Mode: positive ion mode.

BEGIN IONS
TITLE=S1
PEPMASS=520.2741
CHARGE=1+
191.143 38 C13H19O+
173.132 100 C13H17+
150.076 7
147.117 7
133.049 13 C5H9O4+
131.086 5
115.039 11 C5H7O3+
97.029 4 C5H5O2+
87.044 4 C4H7O2+
END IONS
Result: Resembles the [M+NH4]+ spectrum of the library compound (CC(C=CC1(O)C(C)CC(=O)CC1(C)C)OC1OC(COC2OCC(O)C(O)C2O)C(O)C(O)C1O, m/z 538.2858); the precursor differs by -H2O. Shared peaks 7, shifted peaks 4. That gives C24H42NO11+. The formula is firmer than the structure. RT 4.4 min.

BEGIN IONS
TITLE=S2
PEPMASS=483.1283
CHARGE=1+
483.125 4 C25H23O10+ (precursor)
319.081 22 C16H15O7+
303.086 19 C16H15O6+
163.039 88 C9H7O3+
147.044 100 C9H7O2+
END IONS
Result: The ion is C25H23O10+. RT 5.3 min.

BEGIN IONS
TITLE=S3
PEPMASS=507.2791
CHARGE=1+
213.185 38 C13H25O2+
195.174 23 C13H23O+
177.164 100 C13H21+
133.049 16 C5H9O4+
121.101 9 C9H13+
115.039 17 C5H7O3+
107.086 4 C8H11+
99.081 5 C6H11O+
97.029 6 C5H5O2+
87.044 4 C4H7O2+
END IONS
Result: The ion is C24H43O11+. RT 4.4 min.

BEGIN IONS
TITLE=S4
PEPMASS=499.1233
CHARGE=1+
319.080 18 C16H15O7+
163.039 100 C9H7O3+
END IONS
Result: [M+H-H2O]+ of C25H24O12: Isochlorogenic acid A, O=C(C=Cc1ccc(O)c(O)c1)OC1CC(O)(C(=O)O)CC(OC(=O)C=Cc2ccc(O)c(O)c2)C1O, or an isomer much like it. Class: Organooxygen compounds. RT 4.9 min.
Structure candidates, most likely first: Isochlorogenic acid A, O=C(C=Cc1ccc(O)c(O)c1)OC1CC(O)(C(=O)O)CC(OC(=O)C=Cc2ccc(O)c(O)c2)C1O as [M+H-H2O]+: 0.40; 3,4-di-O-caffeoylquinic acid, O=C(C=Cc1ccc(O)c(O)c1)OC1CC(O)(C(=O)O)CC(O)C1OC(=O)C=Cc1ccc(O)c(O)c1 as [M+H-H2O]+: 0.06; Cynarin, O=C(C=Cc1ccc(O)c(O)c1)OC1CC(OC(=O)C=Cc2ccc(O)c(O)c2)(C(=O)O)CC(O)C1O as [M+H-H2O]+: 0.06; 3,4-Dicaffeoyl-1,5-quinolactone, O=C(C=Cc1ccc(O)c(O)c1)OC1CC2(O)CC(OC2=O)C1OC(=O)C=Cc1ccc(O)c(O)c1 as [M+H]+: 0.05; something else: 0.43

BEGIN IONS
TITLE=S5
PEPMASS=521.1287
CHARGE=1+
359.075 11 C18H15O8+
317.065 9 C16H13O7+
273.075 100 C15H13O5+
171.028 6 C7H7O5+
153.018 18 C7H5O4+
END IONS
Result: C24H25O13+; most likely C24H24O13 as [M+H]+. No structure assigned. RT 5.2 min.
Structure candidates for C24H24O13 [M+H]+, most likely first: O=C(O)CC(=O)OCC1OC(Oc2cc(O)c3c(c2)OC(c2ccc(O)cc2)CC3=O)C(O)C(O)C1O: 0.48; O=C(O)CC(=O)OCC1OC(Oc2ccc(C3CC(=O)c4c(O)cc(O)cc4O3)cc2)C(O)C(O)C1O (in silico): 0.04; something else: 0.48

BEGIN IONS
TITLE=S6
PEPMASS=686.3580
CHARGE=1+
213.185 48 C13H25O2+
195.174 27 C13H23O+
177.164 100 C13H21+
163.060 5 C6H11O5+
145.049 5 C6H9O4+
133.049 15 C5H9O4+
121.101 7 C9H13+
115.039 15 C5H7O3+
99.080 4 C6H11O+
97.029 5 C5H5O2+
85.029 6 C4H5O2+
END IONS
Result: C30H56NO16+; most likely C30H52O16 as [M+NH4]+. No structure assigned. RT 3.9 min.

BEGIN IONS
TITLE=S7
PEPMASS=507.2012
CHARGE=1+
489.189 15 C29H29O7+
459.179 22 C28H27O6+
418.141 25 C25H22O6+•
351.122 14 C21H19O5+
335.127 43 C21H19O4+
323.127 45 C20H19O4+
321.112 22 C20H17O4+
291.101 23 C19H15O3+
259.096 19 C15H15O4+
199.075 50 C13H11O2+
175.075 18 C11H11O2+
151.075 100 C9H11O2+
149.059 22 C9H9O2+
137.060 86 C8H9O2+
END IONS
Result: C29H31O8+; most likely C29H30O8 as [M+H]+. No structure assigned. RT 5.2 min.

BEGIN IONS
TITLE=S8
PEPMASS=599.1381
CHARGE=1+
467.097 100 C24H19O10+
449.086 12 C24H17O9+
303.049 40 C15H11O7+
165.054 4 C9H9O3+
73.029 10 C3H5O2+
END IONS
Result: C29H27O14+; most likely C29H26O14 as [M+H]+. No structure assigned. RT 4.5 min.

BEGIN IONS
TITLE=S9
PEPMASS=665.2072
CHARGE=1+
317.065 76 C16H13O7+
303.049 100 C15H11O7+
201.112 5 C10H17O4+
129.055 12 C6H9O3+
113.060 6 C6H9O2+
85.029 16 C4H5O2+
73.065 5 C4H9O+
71.050 9 C4H7O+
69.034 6 C4H5O+
57.034 6 C3H5O+
55.055 5 C4H7+
END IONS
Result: The ion is C31H37O16+. RT 5.6 min.

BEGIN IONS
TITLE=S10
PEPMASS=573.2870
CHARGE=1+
573.287 100 C26H46NaO12+ (precursor)
335.094 16 C11H20NaO10+
333.079 48 C11H18NaO10+
END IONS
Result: C26H46NaO12+; most likely C26H46O12 as [M+Na]+. No structure assigned. RT 4.7 min.

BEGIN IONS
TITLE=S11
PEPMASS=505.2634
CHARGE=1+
211.169 10 C13H23O2+
193.158 13 C13H21O+
175.148 100 C13H19+
133.101 16 C10H13+
133.049 14 C5H9O4+
119.086 16 C9H11+
115.039 13 C5H7O3+
97.029 6 C5H5O2+
87.045 6 C4H7O2+
END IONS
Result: The ion is C24H41O11+. RT 4.3 min.

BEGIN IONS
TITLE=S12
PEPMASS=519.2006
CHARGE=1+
519.194 21
501.191 29 C30H29O7+
461.157 11
448.151 100 C26H24O7+•
430.139 15
395.147 21
377.139 15 C23H21O5+
365.138 43 C22H21O5+
347.128 33 C22H19O4+
335.126 27
321.111 22
175.076 11 C11H11O2+
161.060 13 C10H9O2+
137.059 91 C8H9O2+
END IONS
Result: The ion is C30H31O8+. RT 4.7 min.

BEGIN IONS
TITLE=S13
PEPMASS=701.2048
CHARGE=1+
701.204 100 C32H38NaO16+ (precursor)
648.015 1
555.147 3 C26H28NaO12+
546.064 2
385.146 36 C16H26NaO9+
373.196 14
339.046 3 C16H12NaO7+
338.039 4 C16H11NaO7+•
END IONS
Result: C32H38NaO16+; most likely C32H38O16 as [M+Na]+. No structure assigned. RT 6.0 min.

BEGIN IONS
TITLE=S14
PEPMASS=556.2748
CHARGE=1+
474.128 6
359.186 14 C21H27O5+
341.174 96
326.151 18
309.148 41
217.122 9 C14H17O2+
203.106 14 C13H15O2+
177.091 46 C11H13O2+
165.091 14 C10H13O2+
163.075 26 C10H11O2+
151.075 99 C9H11O2+
147.080 27 C10H11O+
137.060 100 C8H9O2+
133.065 30 C9H9O+
END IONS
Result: C27H42NO11+; most likely C27H38O11 as [M+NH4]+. No structure assigned. RT 4.9 min.

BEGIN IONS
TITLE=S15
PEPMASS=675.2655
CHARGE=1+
657.254 39 C35H37N4O9+
639.244 13 C35H35N4O8+
625.228 16 C34H33N4O8+
607.217 8 C34H31N4O7+
504.176 31 C27H26N3O7+
492.176 37 C26H26N3O7+
474.165 15 C26H24N3O6+
472.150 100 C26H22N3O6+
460.192 14
454.139 20 C26H20N3O5+
442.181 9 C19H28N3O9+
428.161 6 C25H22N3O4+
166.086 28 C9H12NO2+
138.091 14 C8H12NO+
END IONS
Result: C35H39N4O10+; most likely C35H38N4O10 as [M+H]+. No structure assigned. RT 5.6 min.

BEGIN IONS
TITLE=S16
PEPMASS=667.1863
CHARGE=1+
359.075 100 C18H15O8+
317.065 46 C16H13O7+
129.055 5 C6H9O3+
85.029 12 C4H5O2+
71.050 6 C4H7O+
END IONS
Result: C30H35O17+; most likely C30H34O17 as [M+H]+. No structure assigned. RT 5.2 min.

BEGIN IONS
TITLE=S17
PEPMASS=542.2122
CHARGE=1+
524.202 33 C27H30N3O8+
506.191 11 C27H28N3O7+
492.176 86 C26H26N3O7+
474.166 8 C26H24N3O6+
466.196 12 C25H28N3O6+
464.181 46 C25H26N3O6+
446.171 15 C25H24N3O5+
371.123 26 C19H19N2O6+
364.253 14
359.123 45 C18H19N2O6+
339.097 20 C18H15N2O5+
327.097 18 C17H15N2O5+
166.086 100 C9H12NO2+
138.091 14 C8H12NO+
END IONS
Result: C27H32N3O9+; most likely C27H31N3O9 as [M+H]+. No structure assigned. RT 4.7 min.

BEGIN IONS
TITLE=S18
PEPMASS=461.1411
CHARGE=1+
461.141 100 C21H26NaO10+ (precursor)
270.107 3
269.099 30 C11H18NaO6+
215.031 15 C10H8NaO4+
214.023 4 C10H7NaO4+•
202.045 2
201.037 9 C6H10NaO6+
185.042 9 C6H10NaO5+
165.090 2 C10H13O2+
113.021 12 C3H6NaO3+
112.013 4
96.018 2
95.011 4 C3H4NaO2+
83.011 6 C2H4NaO2+
END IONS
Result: C21H26NaO10+; most likely C21H26O10 as [M+Na]+. No structure assigned. RT 4.8 min.

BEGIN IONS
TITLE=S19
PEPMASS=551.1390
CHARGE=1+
303.086 100 C16H15O6+
179.034 6 C9H7O4+
177.054 5 C10H9O3+
171.029 11 C7H7O5+
153.018 32 C7H5O4+
END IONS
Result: C25H27O14+; most likely C25H26O14 as [M+H]+. No structure assigned. Class: Flavonoids. RT 5.2 min.
Structure candidates for C25H26O14 [M+H]+, most likely first: COc1ccc(C2CC(=O)c3c(O)cc(OC4OC(COC(=O)CC(=O)O)C(O)C(O)C4O)cc3O2)cc1O (in silico): 0.19; something else: 0.81

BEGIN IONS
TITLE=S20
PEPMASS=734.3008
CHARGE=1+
519.197 5
365.138 6 C22H21O5+
335.126 5
235.096 18 C13H15O4+
229.085 6 C14H13O3+
217.086 14 C13H13O3+
205.086 32 C12H13O3+
199.076 5 C13H11O2+
189.091 6 C12H13O2+
187.075 11 C12H11O2+
179.070 5 C10H11O3+
175.075 45 C11H11O2+
161.059 10 C10H9O2+
137.060 100 C8H9O2+
END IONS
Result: C36H48NO15+; most likely C36H44O15 as [M+NH4]+. No structure assigned. RT 4.8 min.

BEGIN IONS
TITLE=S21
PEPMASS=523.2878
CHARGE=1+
523.287 100 C26H44NaO9+ (precursor)
345.240 24 C20H34NaO3+
343.224 10 C20H32NaO3+
273.182 1 C16H26NaO2+
203.052 2 C6H12NaO6+
END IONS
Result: C26H44NaO9+; most likely C26H44O9 as [M+Na]+. No structure assigned. RT 5.6 min.

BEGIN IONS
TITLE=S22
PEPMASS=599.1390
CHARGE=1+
467.096 100 C24H19O10+
303.049 16 C15H11O7+
302.042 7
73.029 5 C3H5O2+
END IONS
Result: C29H27O14+; most likely C29H26O14 as [M+H]+. No structure assigned. RT 5.3 min.

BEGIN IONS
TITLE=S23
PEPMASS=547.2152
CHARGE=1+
547.214 100 C26H36NaO11+ (precursor)
356.179 5
355.172 43 C16H28NaO7+
299.090 3 C17H15O5+
215.032 6 C10H8NaO4+
201.036 13 C6H10NaO6+
END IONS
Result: C26H36NaO11+; most likely C26H36O11 as [M+Na]+. No structure assigned. RT 5.4 min.

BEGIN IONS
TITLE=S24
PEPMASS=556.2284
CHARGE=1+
524.203 20 C27H30N3O8+
506.190 10
492.176 66 C26H26N3O7+
474.166 6 C26H24N3O6+
464.181 44 C25H26N3O6+
446.170 23 C25H24N3O5+
418.176 7 C24H24N3O4+
371.123 28 C19H19N2O6+
359.122 40
339.097 27 C18H15N2O5+
327.098 21 C17H15N2O5+
166.086 100 C9H12NO2+
140.068 12
138.091 16 C8H12NO+
END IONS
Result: C28H34N3O9+; most likely C28H33N3O9 as [M+H]+. No structure assigned. Class: Tetrapyrroles and derivatives. RT 5.1 min.

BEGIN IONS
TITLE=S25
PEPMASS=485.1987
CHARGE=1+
485.198 100 C21H34NaO11+ (precursor)
335.094 17 C11H20NaO10+
333.078 12 C11H18NaO10+
END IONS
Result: The ion is C21H34NaO11+. RT 4.0 min.

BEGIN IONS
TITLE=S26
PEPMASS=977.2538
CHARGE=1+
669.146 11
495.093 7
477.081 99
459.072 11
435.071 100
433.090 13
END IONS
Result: Unassigned. RT 3.8 min.

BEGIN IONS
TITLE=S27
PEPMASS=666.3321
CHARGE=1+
203.179 100 C15H23+
147.116 47 C11H15+
135.117 31 C10H15+
133.101 17 C10H13+
123.117 17 C9H15+
121.101 26 C9H13+
119.086 21 C9H11+
109.101 60 C8H13+
107.086 21 C8H11+
105.070 17 C8H9+
105.018 16 C3H5O4+
95.086 32 C7H11+
93.070 27 C7H9+
81.070 18 C6H9+
END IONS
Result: C30H52NO15+; most likely C30H48O15 as [M+NH4]+. No structure assigned. RT 5.0 min.

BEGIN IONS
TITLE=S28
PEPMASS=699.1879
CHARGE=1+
699.188 100 C32H36NaO16+ (precursor)
681.175 13
653.183 12 C31H34NaO14+
640.472 2
619.191 2
525.137 13 C25H26NaO11+
507.126 5 C25H24NaO10+
423.080 2
361.089 29 C16H18NaO8+
343.078 4 C16H16NaO7+
268.836 2
214.809 2
187.075 3 C12H11O2+
163.075 2 C10H11O2+
END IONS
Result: The ion is C32H36NaO16+. Class: Organooxygen compounds. RT 4.0 min.

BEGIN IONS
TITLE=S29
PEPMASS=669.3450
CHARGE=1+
669.344 100 C32H54NaO13+ (precursor)
491.297 39 C26H44NaO7+
489.282 12 C26H42NaO7+
203.052 2 C6H12NaO6+
END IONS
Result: C32H54NaO13+; most likely C32H54O13 as [M+Na]+. No structure assigned. RT 5.5 min.
Structure candidates for C32H54O13 [M+Na]+, most likely first: Lyciumoside VIII, C=CC(C)(CCC=C(C)CCC=C(C)C(O)CC=C(C)COC1OC(CO)C(O)C(O)C1O)OC1OC(CO)C(O)C(O)C1O: 0.10; something else: 0.90

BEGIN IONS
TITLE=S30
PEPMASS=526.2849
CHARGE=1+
215.164 100 C12H23O3+
197.154 11 C12H21O2+
179.143 34 C12H19O+
161.132 12 C12H17+
133.050 5 C5H9O4+
115.039 5 C5H7O3+
END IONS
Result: C23H44NO12+; most likely C23H40O12 as [M+NH4]+. No structure assigned. RT 4.9 min.

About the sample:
Organism or sample type: Silphium terebinthinaceum
MS platform: Orbitrap Fusion
Study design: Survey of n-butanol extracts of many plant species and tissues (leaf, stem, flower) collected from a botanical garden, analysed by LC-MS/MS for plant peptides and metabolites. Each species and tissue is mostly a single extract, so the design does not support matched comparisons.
Material: leaf
Setting: botanical garden, adult live plants
Dataset: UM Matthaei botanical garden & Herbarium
